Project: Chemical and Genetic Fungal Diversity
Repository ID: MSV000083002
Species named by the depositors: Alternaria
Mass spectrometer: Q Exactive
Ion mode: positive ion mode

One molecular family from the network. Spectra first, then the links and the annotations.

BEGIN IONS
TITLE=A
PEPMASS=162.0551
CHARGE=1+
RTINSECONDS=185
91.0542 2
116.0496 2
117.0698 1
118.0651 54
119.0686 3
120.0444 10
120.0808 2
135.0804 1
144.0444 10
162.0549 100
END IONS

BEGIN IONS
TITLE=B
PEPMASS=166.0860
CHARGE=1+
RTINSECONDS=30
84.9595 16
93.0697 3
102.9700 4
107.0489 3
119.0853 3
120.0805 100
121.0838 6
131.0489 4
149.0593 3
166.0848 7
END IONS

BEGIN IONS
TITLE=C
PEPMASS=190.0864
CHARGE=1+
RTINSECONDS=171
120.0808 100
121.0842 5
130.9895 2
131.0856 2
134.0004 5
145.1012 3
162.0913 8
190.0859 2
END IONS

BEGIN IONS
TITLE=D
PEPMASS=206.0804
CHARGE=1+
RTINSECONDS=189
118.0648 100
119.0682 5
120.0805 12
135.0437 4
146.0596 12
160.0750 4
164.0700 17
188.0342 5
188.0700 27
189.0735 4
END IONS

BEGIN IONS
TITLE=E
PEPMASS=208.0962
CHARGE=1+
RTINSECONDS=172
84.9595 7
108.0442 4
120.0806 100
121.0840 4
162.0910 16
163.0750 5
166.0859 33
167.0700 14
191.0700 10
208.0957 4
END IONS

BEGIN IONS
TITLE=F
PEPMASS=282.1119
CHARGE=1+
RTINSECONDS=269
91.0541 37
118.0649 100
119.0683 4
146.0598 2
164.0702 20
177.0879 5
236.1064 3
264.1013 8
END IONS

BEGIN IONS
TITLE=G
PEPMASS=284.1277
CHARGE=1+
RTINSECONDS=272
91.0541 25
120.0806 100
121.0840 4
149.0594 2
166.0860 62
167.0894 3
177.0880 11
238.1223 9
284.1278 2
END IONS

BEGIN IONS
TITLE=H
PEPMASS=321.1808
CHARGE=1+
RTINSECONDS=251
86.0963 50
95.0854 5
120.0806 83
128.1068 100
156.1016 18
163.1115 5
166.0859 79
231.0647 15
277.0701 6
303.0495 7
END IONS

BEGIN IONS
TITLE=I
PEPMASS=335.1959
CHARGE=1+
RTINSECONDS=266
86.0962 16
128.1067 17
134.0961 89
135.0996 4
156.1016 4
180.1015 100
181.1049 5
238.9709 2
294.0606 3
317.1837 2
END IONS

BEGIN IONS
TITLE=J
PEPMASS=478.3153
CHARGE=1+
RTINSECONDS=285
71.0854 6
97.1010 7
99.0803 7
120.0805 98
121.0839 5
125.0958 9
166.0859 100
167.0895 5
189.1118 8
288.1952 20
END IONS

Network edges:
G - F: 2.0157 (+H2)
G - E: 76.0314 (+C6H4)
J - G: 194.1877 (+C10H26O3)
H - G: 37.0532 (+H7NO)
F - D: 76.0315 (+C6H4)
E - B: 42.0102 (+C2H2O)
E - C: 18.0098 (+H2O)
I - H: 14.0151 (+CH2)
D - A: 44.0254 (+C2H4O)

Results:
G: Level 2: C17H17NO3 | [M+H]+ | O=C(Cc1ccccc1)NC(Cc1ccccc1)C(=O)O. Compound class: Organic acids and derivatives / Carboxylic acids and derivatives.
F: Ion C17H16NO3+, likely [M+H]+ of C17H15NO3; structure open.
E: The ion is C11H14NO3+. Class: Carboxylic acids and derivatives.
J: Tentative composition C27H44NO6+. Class: Carboxylic acids and derivatives.
H: Ion C17H25N2O4+, likely [M+H]+ of C17H24N2O4; structure open. Class: Carboxylic acids and derivatives.
D: Ion C11H12NO3+, likely [M+H]+ of C11H11NO3; structure open.
B: Tentative: Phenylalanine (C9H11NO2, [M+H]+), NC(Cc1ccccc1)C(=O)O, or a close isomer. (Organic acids and derivatives > Carboxylic acids and derivatives)
C: Tentative composition C11H12NO2+.
I: Ion C18H27N2O4+, likely [M+H]+ of C18H26N2O4; structure open. Class: Carboxylic acids and derivatives.
A: The ion is C9H8NO2+. Class: Indoles and derivatives.
